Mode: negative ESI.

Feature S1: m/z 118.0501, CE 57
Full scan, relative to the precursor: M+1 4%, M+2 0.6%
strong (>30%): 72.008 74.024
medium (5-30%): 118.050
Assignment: Likely formula C4H9NO3 ([M-H]-, ion C4H8NO3-). (p = 0.91). Eluted at 2.7 min.
Assigned peaks: m/z 118.050 C4H8NO3- precursor; m/z 74.024 C2H4NO2- loss of C2H4O; m/z 72.008 C2H2NO2- loss of C2H6O
Structure candidates for C4H9NO3 [M-H]-, most likely first: 30% 2,3-dihydroxybutanamide, CC(O)C(O)C(N)=O; 24% threonine, CC(O)C(N)C(=O)O; 11% O-methylserine, COCC(N)C(=O)O; 35% other

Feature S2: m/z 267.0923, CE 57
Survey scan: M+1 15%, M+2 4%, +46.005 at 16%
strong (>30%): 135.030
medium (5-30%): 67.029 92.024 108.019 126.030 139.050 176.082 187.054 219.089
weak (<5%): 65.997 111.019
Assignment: Tentative composition C11H15N4O2S-. (p = 0.58). Eluted at 2.1 min.
Assigned peaks: m/z 187.054 C7H11N2O2S- loss of C4H4N2; m/z 176.082 C9H10N3O- loss of C2H5NOS; m/z 139.050 C6H7N2O2- loss of C5H8N2S; m/z 135.030 C5H3N4O- loss of C6H12OS; m/z 126.030 C4H4N3O2- loss of C7H11NS; m/z 111.019 C4H3N2O2- loss of C7H12N2S; m/z 108.019 C4H2N3O- loss of C7H13NOS; m/z 92.024 C4H2N3- loss of C7H13NO2S; m/z 67.029 C3H3N2-; m/z 65.997 C3NO-
Structure candidates for C11H16N4O2S [M-H]-, most likely first: 14% CSCCC1NC(=O)C(Cc2cnc[nH]2)NC1=O (in silico); 86% other

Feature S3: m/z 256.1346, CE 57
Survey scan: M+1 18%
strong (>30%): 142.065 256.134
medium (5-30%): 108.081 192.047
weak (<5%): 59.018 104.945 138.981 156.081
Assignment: Tentative composition C16H18NO2-. (p = 0.78). Eluted at 0.4 min.
Assigned peaks: m/z 256.134 C16H18NO2- precursor; m/z 156.081 C11H10N- loss of C5H8O2; m/z 142.065 C10H8N- loss of C6H10O2; m/z 108.081 C7H10N- loss of C9H8O2

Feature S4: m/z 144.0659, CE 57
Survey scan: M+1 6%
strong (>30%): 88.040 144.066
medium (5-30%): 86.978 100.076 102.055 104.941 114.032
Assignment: Likely formula C6H11NO3 ([M-H]-, ion C6H10NO3-). (p = 0.96). Eluted at 0.9 min.
Assigned peaks: m/z 144.066 C6H10NO3- precursor; m/z 102.055 C4H8NO2- loss of C2H2O; m/z 100.076 C5H10NO- loss of CO2; m/z 88.040 C3H6NO2- loss of C3H4O
Structure candidates for C6H11NO3 [M-H]-, most likely first: 43% N-Propionylalanine, CCC(=O)NC(C)C(=O)O; 3% 4-acetamidobutanoate, CC(=O)NCCCC(=O)O; 54% other

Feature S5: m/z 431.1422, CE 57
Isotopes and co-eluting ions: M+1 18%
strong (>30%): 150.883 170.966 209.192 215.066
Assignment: Ion formula C16H23N4O10-; adduct and structure open. Likely class: Carboxylic acids and derivatives. This ion alone may not settle the call. (p = 0.98). Eluted at 2.6 min.
Assigned peaks: m/z 215.066 C8H11N2O5-

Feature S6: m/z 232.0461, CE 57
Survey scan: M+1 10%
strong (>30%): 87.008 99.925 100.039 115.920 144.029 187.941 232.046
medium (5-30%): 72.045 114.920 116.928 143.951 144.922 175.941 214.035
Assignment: Likely formula C8H11NO7 ([M-H]-, ion C8H10NO7-). (p = 0.98). Eluted at 2.6 min.
Assigned peaks: m/z 232.046 C8H10NO7- precursor; m/z 214.035 C8H8NO6- loss of H2O; m/z 144.029 C5H6NO4- loss of C3H4O3; m/z 100.039 C4H6NO2- loss of C4H4O5; m/z 87.008 C3H3O3- loss of C5H7NO4; m/z 72.045 C3H6NO- loss of C5H4O6

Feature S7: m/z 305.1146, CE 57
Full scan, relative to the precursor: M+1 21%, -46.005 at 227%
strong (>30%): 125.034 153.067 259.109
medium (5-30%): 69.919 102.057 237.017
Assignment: Ion formula C15H17N2O5-; adduct and structure open. (p = 0.96). Eluted at 0.6 min.
Assigned peaks: m/z 259.109 C14H15N2O3- loss of CH2O2; m/z 153.067 C7H9N2O2- loss of C8H8O3; m/z 125.034 C5H5N2O2- loss of C10H12O3; m/z 102.057 C4H8NO2-

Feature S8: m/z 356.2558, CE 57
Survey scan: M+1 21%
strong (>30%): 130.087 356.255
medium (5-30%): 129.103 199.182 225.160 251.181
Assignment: Ion formula C18H34N3O4-; adduct and structure open. (p = 0.95). Eluted at 1.9 min.
Assigned peaks: m/z 356.255 C18H34N3O4- precursor; m/z 225.160 C12H21N2O2- loss of C6H13NO2; m/z 199.182 C11H23N2O- loss of C7H11NO3; m/z 130.087 C6H12NO2-; m/z 129.103 C6H13N2O-

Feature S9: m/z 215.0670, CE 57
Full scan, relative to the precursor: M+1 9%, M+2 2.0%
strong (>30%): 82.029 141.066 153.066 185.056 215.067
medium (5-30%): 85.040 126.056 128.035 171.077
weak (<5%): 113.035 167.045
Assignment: Ion formula C8H11N2O5-; adduct and structure open. Likely class: Carboxylic acids and derivatives. (p = 1.00). Eluted at 2.6 min.
Assigned peaks: m/z 215.067 C8H11N2O5- precursor; m/z 185.056 C7H9N2O4- loss of CH2O; m/z 171.077 C7H11N2O3- loss of CO2; m/z 167.045 C7H7N2O3- loss of CH4O2; m/z 153.066 C7H9N2O2- loss of CH2O3; m/z 141.066 C6H9N2O2- loss of C2H2O3; m/z 128.035 C5H6NO3- loss of C3H5NO2; m/z 126.056 C6H8NO2- loss of C2H3NO3; m/z 113.035 C4H5N2O2- loss of C4H6O3; m/z 85.040 C3H5N2O- loss of C5H6O4; m/z 82.029 C4H4NO- loss of C4H7NO4

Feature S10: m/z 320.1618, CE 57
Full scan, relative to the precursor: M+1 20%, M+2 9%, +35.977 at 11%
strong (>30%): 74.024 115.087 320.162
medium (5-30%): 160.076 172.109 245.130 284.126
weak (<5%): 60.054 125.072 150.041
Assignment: Ion formula C16H22N3O4-; adduct and structure open. Likely class: Polypeptides. (p = 1.00). Eluted at 2.4 min.
Assigned peaks: m/z 320.162 C16H22N3O4- precursor; m/z 245.130 C14H17N2O2- loss of C2H5NO2; m/z 172.109 C7H14N3O2- loss of C9H8O2; m/z 160.076 C10H10NO- loss of C6H12N2O3; m/z 125.072 C6H9N2O- loss of C10H13NO3; m/z 115.087 C5H11N2O-; m/z 74.024 C2H4NO2-

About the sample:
Instrument: Thermo Q Exactive HF hybrid Orbitrap
Run details: run type: medium control; medium: Brain Heart Infusion; treatment: Vesamicolhydrochloride; material: bacterial growth medium; dose: 20 µM; sample source: bacterial growth media
Study: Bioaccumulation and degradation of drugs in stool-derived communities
